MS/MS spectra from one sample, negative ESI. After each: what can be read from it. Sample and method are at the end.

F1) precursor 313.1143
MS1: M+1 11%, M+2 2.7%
tall [above 25% of base peak]: 253.0930 [C9H17O8- (loss of C2H4O2)],119.0351 [C4H7O4-],101.0246 [C4H5O3-],161.0459 [C6H9O5-]
medium [5-25%]: 113.0243 [C5H5O3-],143.0351 [C6H7O4-],179.0560 [C6H11O6-],254.0961,125.0241 [C6H5O3-],131.0358 [C5H7O4-]
Annotation: C11H21O10-; most likely C9H18O8 as [M+CH3COO]-. No structure assigned. (p = 0.97). Eluted at 27 s.
Chance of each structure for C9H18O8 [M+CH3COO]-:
- 3-(2,3-dihydroxypropoxy)-6-(hydroxymethyl)oxane-2,4,5-triol, OCC(O)COC1C(O)OC(CO)C(O)C1O 0.19
- OCC(O)COC1OC(CO)C(O)C(O)C1O 0.12
- 2-(alpha-galactosyl)glycerol, OCC(CO)OC1OC(CO)C(O)C(O)C1O 0.09
- 6-(2,3-dihydroxypropoxymethyl)oxane-2,3,4,5-tetrol, OCC(O)COCC1OC(O)C(O)C(O)C1O 0.03
- none of these 0.57

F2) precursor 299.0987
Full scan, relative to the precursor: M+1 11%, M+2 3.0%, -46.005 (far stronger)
tall [above 25% of base peak]: 253.0933 [C9H17O8- (loss of CH2O2)],119.0344 [C4H7O4-],127.0039 [C5H3O4-],161.0458 [C6H9O5-],113.0236 [C5H5O3-],252.7991,101.0242 [C4H5O3-],182.8248
medium [5-25%]: 125.0245 [C6H5O3-],201.0066
Annotation: Composition C10H19O10-; not identified further. (p = 0.99). Eluted at 27 s.

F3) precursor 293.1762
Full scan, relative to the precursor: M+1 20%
tall [above 25% of base peak]: 221.1546 [C14H21O2- (loss of C3H4O2)],220.1471 [C14H20O2-•],236.1053 [C13H16O4-•]
medium [5-25%]: 222.1591,237.1108,192.1152
short [below 5%]: 188.9403
Annotation: Composition C17H25O4-; not identified further. (p = 1.00). Eluted at 333 s.

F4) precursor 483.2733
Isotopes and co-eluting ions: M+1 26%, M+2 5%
tall [above 25% of base peak]: 255.2328 [C16H31O2-],256.2363
medium [5-25%]: 483.2706 [C22H44O9P- (precursor)],152.9968 [C3H6O5P-],171.0050
short [below 5%]: 245.0464,456.7104,153.9987
Annotation: LPG 16:0, C22H45O9P, [M-H]- (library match). The spectrum gives chain length, not branching or attachment site. Compound class: lysophosphatidylglycerol. Eluted at 425 s.

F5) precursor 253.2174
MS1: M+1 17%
tall [above 25% of base peak]: 253.2176 [C16H29O2- (precursor)]
short [below 5%]: 235.2078 [C16H27O- (loss of H2O)],233.1894
Annotation: C16H29O2-; most likely C16H30O2 as [M-H]-. No structure assigned. (p = 0.91). Eluted at 507 s.

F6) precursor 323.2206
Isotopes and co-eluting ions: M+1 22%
tall [above 25% of base peak]: 255.2322 [C16H31O2- (loss of CHNaO2)],256.2364,287.2231 [C16H31O4- (loss of CHNa)],279.2304 [C16H32NaO2- (loss of CO2)]
Annotation: Composition C17H32NaO4-; not identified further. Another ion of the same compound would help confirm this. (p = 0.94). Eluted at 548 s.

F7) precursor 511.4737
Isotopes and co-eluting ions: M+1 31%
tall [above 25% of base peak]: 255.2334 [C16H31O2-]
medium [5-25%]: 256.2369
Annotation: Composition C32H63O4-; not identified further. (p = 0.99). Eluted at 550 s.

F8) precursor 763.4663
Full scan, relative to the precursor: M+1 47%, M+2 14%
tall [above 25% of base peak]: 763.4659 [C39H71O12S- (precursor)]
short [below 5%]: 529.2595,126.9061,225.0077 [C6H9O7S-],251.1979,301.2180 [C20H29O2-]
Annotation: Fragments are those of a sulfoquinovosyldiacylglycerol. Mass fits SQDG 30:1, C39H72O12S, as [M-H]-. Eluted at 561 s.

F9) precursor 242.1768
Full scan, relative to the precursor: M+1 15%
tall [above 25% of base peak]: 225.1501 [C13H21O3- (loss of NH3)],242.1749 [C13H24NO3- (precursor)],181.1604 [C12H21O- (loss of CH3NO2)]
Annotation: C13H24NO3-; most likely C13H25NO3 as [M-H]-. No structure assigned. Class: Fatty Acyls. (p = 0.99). Eluted at 575 s.
Chance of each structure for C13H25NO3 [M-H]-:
- 13-amino-13-oxotridecanoic acid, NC(=O)CCCCCCCCCCCC(=O)O (in silico) 0.17
- none of these 0.83

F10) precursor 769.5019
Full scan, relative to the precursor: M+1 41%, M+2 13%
tall [above 25% of base peak]: 769.5031 [C42H74O10P- (precursor)],126.9057,255.2323 [C16H31O2-],767.4863
medium [5-25%]: 303.2315,152.9969 [C3H6O5P-]
short [below 5%]: 293.1753 [C17H25O4-],439.2257 [C23H36O6P-]
Annotation: Level 3: PG 16:0_20:4 | C42H75O10P | [M-H]-. Chain lengths come from the fragments; sn-positions and double-bond positions are open. Eluted at 610 s.

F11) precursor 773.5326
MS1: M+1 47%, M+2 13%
tall [above 25% of base peak]: 773.5335 [C42H78O10P- (precursor)]
medium [5-25%]: 281.2494 [C18H33O2-],771.5495,282.2506
short [below 5%]: 130.9466,417.2441 [C28H33O3-],299.1505 [C15H23O6-]
Annotation: C42H78O10P-; most likely C42H79O10P as [M-H]-. No structure assigned. Class: Glycerophospholipids. (p = 0.92). Eluted at 675 s.

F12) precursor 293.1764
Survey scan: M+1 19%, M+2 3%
tall [above 25% of base peak]: 221.1548 [C14H21O2- (loss of C3H4O2)],220.1463 [C14H20O2-•],236.1058 [C13H16O4-•]
medium [5-25%]: 222.1583,237.1105,188.9376
short [below 5%]: 206.9513
Annotation: Composition C17H25O4-; not identified further. (p = 1.00). Eluted at 827 s.

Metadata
Organism or sample type: Asparagopsis taxiformis
Instrument: Bruker timsTOF
Preparation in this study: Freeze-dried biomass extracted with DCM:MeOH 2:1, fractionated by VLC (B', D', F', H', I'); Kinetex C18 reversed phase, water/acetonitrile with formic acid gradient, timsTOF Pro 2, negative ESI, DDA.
Run details: sampling year: 2021; time: Summer; material: gametophyte thalli; extract: crude extract; site: Bat galim
Study: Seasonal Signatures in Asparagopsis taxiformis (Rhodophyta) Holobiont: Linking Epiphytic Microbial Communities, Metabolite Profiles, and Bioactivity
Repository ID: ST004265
